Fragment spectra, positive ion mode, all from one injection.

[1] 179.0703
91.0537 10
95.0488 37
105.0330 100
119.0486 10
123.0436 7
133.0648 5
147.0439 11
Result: Peaks explained: 105.0330 C7H5O+, 95.0488 C6H7O+. Composition C10H11O3+; not identified further. Confidence 1.00. Observed at 471 s.

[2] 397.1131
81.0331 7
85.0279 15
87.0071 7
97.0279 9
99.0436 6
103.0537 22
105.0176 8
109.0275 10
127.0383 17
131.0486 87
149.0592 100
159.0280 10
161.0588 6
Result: Fragment formulas: 149.0592 C9H9O2+, 131.0486 C9H7O+, 127.0383 C6H7O3+, 109.0275 C6H5O2+, 103.0537 C8H7+, 85.0279 C4H5O2+. Likely formula C18H20O10 ([M+H]+, ion C18H21O10+). Confidence 0.75. Observed at 485 s.
Candidates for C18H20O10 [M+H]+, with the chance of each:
O=C(O)CC(=O)OCC1OC(OC(=O)C=Cc2ccccc2)C(O)C(O)C1O (in silico): 0.17
something else: 0.83

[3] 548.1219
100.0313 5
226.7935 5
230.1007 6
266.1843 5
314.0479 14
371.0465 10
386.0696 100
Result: No annotation. Observed at 475 s.

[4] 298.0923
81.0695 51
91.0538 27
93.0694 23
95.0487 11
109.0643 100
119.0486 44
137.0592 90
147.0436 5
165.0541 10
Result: Peaks explained: 137.0592 C8H9O2+, 119.0486 C8H7O+, 109.0643 C7H9O+, 93.0694 C7H9+, 91.0538 C7H7+, 81.0695 C6H9+. Composition C13H16NO7+; not identified further. Class: Carboxylic acids and derivatives. Confidence 0.99. Observed at 480 s.

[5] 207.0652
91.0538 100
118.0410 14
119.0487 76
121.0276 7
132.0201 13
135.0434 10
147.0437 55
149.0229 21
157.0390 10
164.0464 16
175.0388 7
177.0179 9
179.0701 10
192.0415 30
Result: Fragment formulas: 149.0229 C8H5O3+, 147.0437 C9H7O2+, 119.0487 C8H7O+, 91.0538 C7H7+. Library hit: Sinapic acid; C11H12O5; [M+H-H2O]+; COc1cc(C=CC(=O)O)cc(OC)c1O. Belongs to Phenylpropanoids and polyketides / Cinnamic acids and derivatives. Observed at 468 s.

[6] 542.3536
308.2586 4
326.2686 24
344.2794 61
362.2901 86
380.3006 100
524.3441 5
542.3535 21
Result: Assigned ions: 380.3006 C19H42NO6+, 362.2901 C19H40NO5+. Likely formula C25H51NO11 ([M+H]+, ion C25H52NO11+). Confidence 0.93. Observed at 482 s.

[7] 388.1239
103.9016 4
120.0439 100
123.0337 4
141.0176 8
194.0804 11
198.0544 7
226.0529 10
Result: Main product ions: 194.0804 C10H12NO3+, 120.0439 C7H6NO+. Composition C16H22NO10+; not identified further. Confidence 0.98. Observed at 470 s.

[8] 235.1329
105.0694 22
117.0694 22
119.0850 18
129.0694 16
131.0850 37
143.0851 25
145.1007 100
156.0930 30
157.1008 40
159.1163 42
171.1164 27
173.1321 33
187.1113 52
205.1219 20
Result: Assigned ions: 187.1113 C13H15O+, 159.1163 C12H15+, 145.1007 C11H13+. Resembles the [M+H-H2O]+ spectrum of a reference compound (C=C1C(=O)OC2C1CCC(C)C(CCC(=O)O)C2(C)O, m/z 265.1434); the precursor differs by -CH2O. Ion formula C14H19O3+. The link is tentative. Observed at 470 s.

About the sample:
Sample origin: Sorghum bicolor
Acquired on: Orbitrap Fusion
Run details: strain: accession PI56; material: root; method: HSS T3 reversed-phase LC, positive ESI, Orbitrap Fusion
Title: Sorghum Root Metabolomics
